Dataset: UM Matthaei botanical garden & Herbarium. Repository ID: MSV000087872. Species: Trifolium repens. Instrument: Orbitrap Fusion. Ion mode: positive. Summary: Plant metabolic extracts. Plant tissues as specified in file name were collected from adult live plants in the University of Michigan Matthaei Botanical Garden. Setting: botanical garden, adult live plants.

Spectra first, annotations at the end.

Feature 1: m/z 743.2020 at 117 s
303.0497: 999 <C15H11O7+>, 449.1078: 141 <C21H21O11+>, 287.0548: 117 <C15H11O6+>, 289.0619: 44, 288.0577: 34, 73.0291: 33, 91.0393: 33, 85.0289: 28, 115.0392: 23, 97.0288: 22, 145.0495: 18, 532.5172: 18, 494.5818: 16, 590.4681: 15, 129.0544: 15, 689.4376: 13, 407.8678: 13, 163.0603: 13, 61.0295: 12, 207.7539: 12, 202.7994: 11, 88.0464: 11
Feature 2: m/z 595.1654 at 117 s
287.0546: 999 <C15H11O6+>, 271.0599: 263 <C15H11O5+>, 433.1134: 109 <C21H21O10+ (C6H10O5 lost)>, 336.0855: 58, 85.0291: 54 <C4H5O2+>, 97.0286: 31, 336.1261: 30, 457.1145: 30, 419.4499: 27, 337.0685: 26, 379.0837: 24, 91.0394: 23, 340.7388: 23, 403.0844: 22, 473.6571: 22, 129.0547: 22, 439.0998: 22, 173.1507: 21, 82.9257: 21, 135.0797: 20
Feature 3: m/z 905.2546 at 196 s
303.0496: 999 <C15H11O7+>, 465.1021: 441 <C21H21O12+>, 85.0289: 111 <C4H5O2+>, 336.0225: 64, 129.0547: 56 <C6H9O3+>, 335.9854: 52, 71.0499: 39, 746.4339: 33, 242.1971: 30, 225.1073: 29, 272.2967: 28, 83.0497: 27, 111.0443: 27, 829.3569: 27, 752.5497: 27, 474.9477: 27, 170.1971: 24, 97.0595: 22
Feature 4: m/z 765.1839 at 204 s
317.0842: 999 <C11H18NaO9+>, 765.1832: 538 <precursor>, 603.1350: 184, 747.5092: 82, 185.0427: 66 <C6H10NaO5+>, 309.0358: 53 <C15H10NaO6+>, 471.0883: 50 <C21H20NaO11+>, 698.4244: 38, 695.6783: 36, 722.9998: 34, 220.0402: 33, 105.9149: 31, 125.0254: 31, 60.9910: 25
Feature 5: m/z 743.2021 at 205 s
287.0547: 999 <C15H11O6+>, 449.1076: 240 <C21H21O11+>, 303.0500: 224 <C15H11O7+>, 73.0290: 53 <C3H5O2+>, 336.0017: 53, 85.0290: 41 <C4H5O2+>, 97.0285: 29, 288.0602: 25, 115.0392: 22, 289.0606: 20, 730.4956: 18, 335.9651: 18, 127.0391: 15, 195.7872: 14, 91.0396: 13, 133.0480: 13, 63.0681: 10
Feature 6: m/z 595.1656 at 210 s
287.0548: 999 <C15H11O6+>, 271.0598: 956 <C15H11O5+>, 433.1129: 268 <C21H21O10+ (C6H10O5 lost)>, 335.9771: 54, 91.0394: 48 <C3H7O3+>, 85.0288: 45 <C4H5O2+>, 335.9376: 33, 272.2789: 26, 449.1104: 25, 424.9479: 24, 427.1052: 24, 424.8982: 23, 97.0289: 21, 383.3090: 20, 409.0891: 19, 245.0583: 18, 207.0527: 18, 183.2287: 17, 109.8490: 15
Feature 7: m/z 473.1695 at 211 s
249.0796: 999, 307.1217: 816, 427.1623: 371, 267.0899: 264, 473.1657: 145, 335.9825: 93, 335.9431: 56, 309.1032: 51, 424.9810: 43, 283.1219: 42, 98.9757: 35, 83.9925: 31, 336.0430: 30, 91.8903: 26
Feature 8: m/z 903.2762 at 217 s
303.0495: 999 <C15H11O7+>, 449.1056: 248, 85.0288: 121 <C4H5O2+>, 129.0548: 89 <C6H9O3+>, 335.9302: 69, 335.9691: 62, 287.0564: 46 <C15H11O6+>, 82.9421: 41, 71.0498: 35, 540.9561: 32
Feature 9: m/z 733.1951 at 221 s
317.0839: 999 <C11H18NaO9+>, 587.1353: 684 <C26H28NaO14+ (C6H10O4 lost)>, 733.1965: 676 <precursor>, 293.0417: 269 <C15H10NaO5+>, 439.0982: 186 <C21H20NaO9+>, 335.9160: 175, 335.9535: 114, 512.1155: 90, 82.9193: 78, 82.9239: 76, 253.0116: 71, 207.1869: 70, 118.1606: 66, 76.1077: 56, 73.0619: 52
Feature 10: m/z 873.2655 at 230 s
287.0546: 999 <C15H11O6+>, 433.1124: 239 <C21H21O10+>, 85.0289: 109 <C4H5O2+>, 129.0546: 58 <C6H9O3+>, 71.0498: 53 <C4H7O+>, 97.0287: 29, 115.0391: 23, 147.0650: 19, 225.0752: 18, 73.0290: 14, 111.0442: 11, 449.1074: 11, 83.0496: 10
Feature 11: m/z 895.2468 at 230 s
463.1420: 999 <C17H28NaO13+>, 895.2457: 416 <precursor>, 749.1891: 298 <C32H38NaO19+ (C6H10O4 lost)>, 331.0990: 58 <C12H20NaO9+>, 747.5688: 52, 317.0843: 43 <C11H18NaO9+>, 700.3100: 22, 678.9772: 21, 299.9837: 21, 409.2476: 19, 448.3463: 19
Feature 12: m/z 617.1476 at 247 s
471.0897: 999 <C21H20NaO11+ (C6H10O4 lost)>, 617.1478: 506 <precursor>, 185.0421: 114 <C6H10NaO5+>, 309.0368: 61 <C15H10NaO6+>, 335.9113: 41, 335.9506: 33, 442.9196: 19, 597.0848: 18, 509.2198: 17, 447.0340: 17, 160.0889: 15, 57.9463: 12
Feature 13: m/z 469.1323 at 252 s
469.1313: 999 <precursor>, 343.1001: 109 <C13H20NaO9+ (C6H6O3 lost)>, 289.1402: 25 <C15H22NaO4+ (C4H4O8 lost)>, 395.0934: 20 <C16H20NaO10+ (C3H6O2 lost)>, 207.0629: 14 <C9H12NaO4+>, 325.0695: 12, 283.0589: 11, 353.0846: 10 <C14H18NaO9+ (C5H8O3 lost)>, 199.0584: 7 <C7H12NaO5+>, 263.9094: 7, 353.8249: 7, 366.9700: 6
Feature 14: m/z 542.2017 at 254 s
255.0650: 999 <C15H11O4+>, 542.2018: 897 <precursor>, 288.1440: 237 <C13H22NO6+>, 84.0813: 184 <C5H10N+>, 144.1018: 81 <C7H14NO2+>, 287.0547: 45 <C15H11O6+>, 270.1336: 36, 185.2399: 24, 124.0762: 20, 363.8519: 20, 417.2659: 19, 240.8008: 18
Feature 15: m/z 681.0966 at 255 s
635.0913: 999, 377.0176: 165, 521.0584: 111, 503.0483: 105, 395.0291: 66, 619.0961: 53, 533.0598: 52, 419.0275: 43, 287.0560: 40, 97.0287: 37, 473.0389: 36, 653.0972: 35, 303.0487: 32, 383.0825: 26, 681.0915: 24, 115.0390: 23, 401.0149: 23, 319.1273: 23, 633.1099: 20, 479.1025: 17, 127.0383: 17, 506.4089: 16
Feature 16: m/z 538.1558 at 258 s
127.0390: 999 <C6H7O3+>, 124.0395: 538 <C6H6NO2+>, 268.0817: 473 <C12H14NO6+>, 145.0496: 292 <C6H9O4+>, 376.0499: 278 <C13H14NO12+ (C11H14O lost)>, 97.0288: 264 <C5H5O2+>, 103.0391: 258 <C4H7O3+>, 412.1241: 242 <C18H22NO10+ (C6H6O3 lost)>, 109.0287: 177 <C6H5O2+>, 106.0291: 155 <C6H4NO+>, 85.0289: 123 <C4H5O2+>, 250.0712: 82 <C12H12NO5+>, 350.1226: 76 <C17H20NO7+ (C7H8O6 lost)>, 83.0497: 59 <C5H7O+>, 99.0445: 58 <C5H7O2+>, 375.0475: 55, 187.0607: 54 <C8H11O5+>, 394.1144: 52 <C18H20NO9+ (C6H8O4 lost)>, 271.0826: 50 <C12H15O7+>, 232.0603: 41 <C12H10NO4+>, 408.5038: 24, 88.0076: 24
Feature 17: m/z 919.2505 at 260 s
177.0545: 999 <C10H9O3+>, 287.0548: 853 <C15H11O6+>, 163.0388: 181 <C9H7O3+>, 321.0959: 54 <C16H17O7+>, 339.1063: 50 <C16H19O8+>, 145.0284: 42 <C9H5O2+>, 147.0442: 33, 307.0824: 29, 303.0494: 24, 85.0289: 24, 325.0886: 20, 328.0891: 19, 327.7580: 19, 747.6277: 19, 445.4885: 19, 306.1753: 17, 212.9269: 16
Feature 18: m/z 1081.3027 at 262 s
177.0545: 999 <C10H9O3+>, 303.0497: 333 <C15H11O7+>, 339.1071: 109 <C16H19O8+>, 321.0966: 87 <C16H17O7+>, 145.0284: 45, 641.1500: 39, 85.0288: 38 <C4H5O2+>, 195.0650: 19 <C10H11O4+>, 129.0548: 17 <C6H9O3+>
Feature 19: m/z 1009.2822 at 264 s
303.0496: 999 <C15H11O7+>, 105.0337: 154 <C7H5O+>, 249.0759: 138 <C13H13O5+>, 569.1294: 100 <C28H25O13+>, 85.0289: 56 <C4H5O2+>, 127.0392: 53 <C6H7O3+>, 267.0856: 43 <C13H15O6+>, 97.0289: 34, 71.0497: 29, 129.0545: 28, 109.0287: 24, 145.0495: 21, 465.0991: 13, 225.0761: 12, 123.0441: 12, 345.0585: 12, 747.5470: 11
Feature 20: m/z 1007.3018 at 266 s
287.0547: 999 <C15H11O6+>, 249.0753: 143 <C13H13O5+>, 105.0338: 120 <C7H5O+>, 553.1334: 110, 85.0289: 71 <C4H5O2+>, 267.0862: 52 <C13H15O6+>, 127.0392: 35, 129.0546: 34, 71.0498: 31, 97.0288: 23, 329.0657: 20, 145.0493: 20, 123.0440: 16, 109.0284: 15, 433.1115: 12, 397.0931: 10, 111.0446: 10

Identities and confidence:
1 (743.2020): Composition C32H39O20+; not identified further. Likely class: Flavonoids.
2 (595.1654): Composition C27H31O15+; not identified further. Likely class: Flavonoids.
3 (905.2546): Ion C38H49O25+, likely [M+H]+ of C38H48O25; structure open. Likely class: Flavonoids.
4 (765.1839): Ion C32H38NaO20+, likely [M+Na]+ of C32H38O20; structure open. Likely class: Flavonoids.
Structure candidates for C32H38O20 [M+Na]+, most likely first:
O=c1c(OC2OC(CO)C(O)C(O)C2OC2OCC(O)C(O)C2O)c(-c2ccc(O)cc2)oc2cc(OC3OC(CO)C(O)C(O)C3O)cc(O)c12: 0.15
something else: 0.85
5 (743.2021): Composition C32H39O20+; not identified further. Likely class: Flavonoids.
6 (595.1656): Composition C27H31O15+; not identified further. Likely class: Flavonoids.
7 (473.1695): No confident match or formula.
8 (903.2762): CC1OC(OCC2OC(Oc3c(-c4ccc(O)cc4)oc4cc(OC5OC(CO)C(O)C(O)C5OC5OC(C)C(O)C(O)C5O)cc(O)c4c3=O)C(O)C(O)C2O)C(O)C(O)C1O or a close isomer (C39H50O24, [M+H]+). Likely class: Flavonoids.
9 (733.1951): Composition C32H38NaO18+; not identified further.
10 (873.2655): Composition C38H49O23+; not identified further. Likely class: Flavonoids.
11 (895.2468): Ion C38H48NaO23+, likely [M+Na]+ of C38H48O23; structure open. Likely class: Flavonoids.
Structure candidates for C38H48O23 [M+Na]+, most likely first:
CC1OC(OCC2OC(Oc3c(-c4ccc(O)cc4)oc4cc(OC5OC(C)C(O)C(O)C5O)cc(O)c4c3=O)C(OC3OCC(O)C(O)C3O)C(O)C2O)C(O)C(O)C1O (in silico): 0.15
CC1OC(OCC2OC(Oc3c(-c4ccc(O)cc4)oc4cc(OC5OC(C)C(O)C(O)C5O)cc(O)c4c3=O)C(OC3OCC(O)(CO)C3O)C(O)C2O)C(O)C(O)C1O: 0.07
something else: 0.78
12 (617.1476): Kaempferol-3-O-glucoside-7-O-rhamnoside, CC1OC(Oc2cc(O)c3c(=O)c(OC4OC(CO)C(O)C(O)C4O)c(-c4ccc(O)cc4)oc3c2)C(O)C(O)C1O or a close isomer (C27H30O15, [M+Na]+). Likely class: Flavonoids.
Structure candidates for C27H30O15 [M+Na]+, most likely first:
Kaempferol-3-O-glucoside-7-O-rhamnoside, CC1OC(Oc2cc(O)c3c(=O)c(OC4OC(CO)C(O)C(O)C4O)c(-c4ccc(O)cc4)oc3c2)C(O)C(O)C1O: 0.31
kaempferol 3-O-rhamnoside-7-O-glucoside, CC1OC(Oc2c(-c3ccc(O)cc3)oc3cc(OC4OC(CO)C(O)C(O)C4O)cc(O)c3c2=O)C(O)C(O)C1O: 0.11
CC1OC(Oc2cc(O)cc3oc(-c4ccc(O)cc4)c(OC4OC(CO)C(O)C(O)C4O)c(=O)c23)C(O)C(O)C1O: 0.03
something else: 0.55
13 (469.1323): Ion C19H26NaO12+, likely [M+Na]+ of C19H26O12; structure open.
Structure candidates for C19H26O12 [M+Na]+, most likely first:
COC(=O)CC(C)(O)CC(=O)OCC1OC(Oc2c(C)occc2=O)C(O)C(O)C1O (in silico): 0.25
something else: 0.75
14 (542.2017): Composition C28H32NO10+; not identified further. Likely class: Isoflavonoids.
15 (681.0966): No annotation.
16 (538.1558): Composition C24H28NO13+; not identified further. Likely class: Saccharolipids.
17 (919.2505): Composition C42H47O23+; not identified further. Likely class: Flavonoids.
18 (1081.3027): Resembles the [M+H]+ spectrum of Camelliquercetiside A (CC1OC(OCC2OC(Oc3c(-c4ccc(O)c(O)c4)oc4cc(O)cc(O)c4c3=O)C(OC(=O)C=Cc3ccc(O)cc3)C(OC3OCC(O)C(O)C3O)C2O)C(O)C(OC2OC(CO)C(O)C(O)C2O)C1O, m/z 1051.2925); the precursor differs by +CH2O. Formula C48H56O28, [M+H]+. The link is tentative.
19 (1009.2822): Ion C45H53O26+, likely [M+H]+ of C45H52O26; structure open. Likely class: Flavonoids.
20 (1007.3018): Ion C46H55O25+, likely [M+H]+ of C46H54O25; structure open. Likely class: Flavonoids.
